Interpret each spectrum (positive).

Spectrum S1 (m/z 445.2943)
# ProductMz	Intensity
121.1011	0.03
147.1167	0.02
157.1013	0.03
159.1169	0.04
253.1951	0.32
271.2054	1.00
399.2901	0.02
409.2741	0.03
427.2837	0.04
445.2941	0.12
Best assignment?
Ion C27H41O5+, likely [M+H]+ of C27H40O5; structure open. Likely class: Steroids and steroid derivatives. tR 222 s.
Peaks: 253.1951 = C19H25+; 271.2054 = C19H27O+; 427.2837 = C27H39O4+; 445.2941 = C27H41O5+ precursor

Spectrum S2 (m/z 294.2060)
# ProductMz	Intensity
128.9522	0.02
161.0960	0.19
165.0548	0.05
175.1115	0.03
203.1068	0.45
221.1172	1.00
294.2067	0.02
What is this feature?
The ion is C17H28NO3+. tR 320 s.
Peaks: 161.0960 = C11H13O+; 165.0548 = C9H9O3+; 221.1172 = C13H17O3+; 294.2067 = C17H28NO3+ precursor

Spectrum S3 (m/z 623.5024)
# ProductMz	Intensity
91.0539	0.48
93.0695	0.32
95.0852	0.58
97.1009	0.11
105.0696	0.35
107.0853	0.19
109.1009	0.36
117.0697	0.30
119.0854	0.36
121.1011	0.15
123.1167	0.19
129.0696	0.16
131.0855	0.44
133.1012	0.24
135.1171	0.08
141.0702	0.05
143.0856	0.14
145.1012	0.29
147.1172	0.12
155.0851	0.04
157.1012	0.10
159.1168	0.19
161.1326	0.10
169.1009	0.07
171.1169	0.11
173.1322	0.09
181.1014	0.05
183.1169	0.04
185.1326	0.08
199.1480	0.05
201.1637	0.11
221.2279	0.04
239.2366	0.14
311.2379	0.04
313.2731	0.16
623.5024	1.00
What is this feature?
The ion is C41H67O4+. tR 882 s.
Peaks: 91.0539 = C7H7+; 93.0695 = C7H9+; 95.0852 = C7H11+; 97.1009 = C7H13+; 105.0696 = C8H9+; 107.0853 = C8H11+; 109.1009 = C8H13+; 117.0697 = C9H9+; 119.0854 = C9H11+; 121.1011 = C9H13+; 123.1167 = C9H15+; 129.0696 = C10H9+; 131.0855 = C10H11+; 133.1012 = C10H13+; 135.1171 = C10H15+; 141.0702 = C11H9+; 143.0856 = C11H11+; 145.1012 = C11H13+; 147.1172 = C11H15+; 155.0851 = C12H11+; 157.1012 = C12H13+; 159.1168 = C12H15+; 161.1326 = C12H17+; 169.1009 = C13H13+; 171.1169 = C13H15+; 173.1322 = C13H17+; 181.1014 = C14H13+; 183.1169 = C14H15+; 185.1326 = C14H17+; 199.1480 = C15H19+; 201.1637 = C15H21+; 239.2366 = C16H31O+; 311.2379 = C22H31O+; 313.2731 = C19H37O3+; 623.5024 = C41H67O4+ precursor

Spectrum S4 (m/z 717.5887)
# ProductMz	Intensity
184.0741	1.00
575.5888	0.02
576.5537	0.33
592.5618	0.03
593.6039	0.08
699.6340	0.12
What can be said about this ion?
sphingomyelin; SM 35:1;O2; C40H81N2O6P; [M+H]+. tR 1169 s.
Peaks: 184.0741 = C5H15NO4P+

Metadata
Species: Homo sapiens
Instrument: LTQ Velos ETD
Study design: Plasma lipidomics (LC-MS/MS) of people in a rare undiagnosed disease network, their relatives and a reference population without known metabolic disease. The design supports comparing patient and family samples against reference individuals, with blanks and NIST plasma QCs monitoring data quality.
Method: LC-MS/MS lipidomics positive mode
Clinical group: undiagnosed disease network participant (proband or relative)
Material: blood plasma
Study: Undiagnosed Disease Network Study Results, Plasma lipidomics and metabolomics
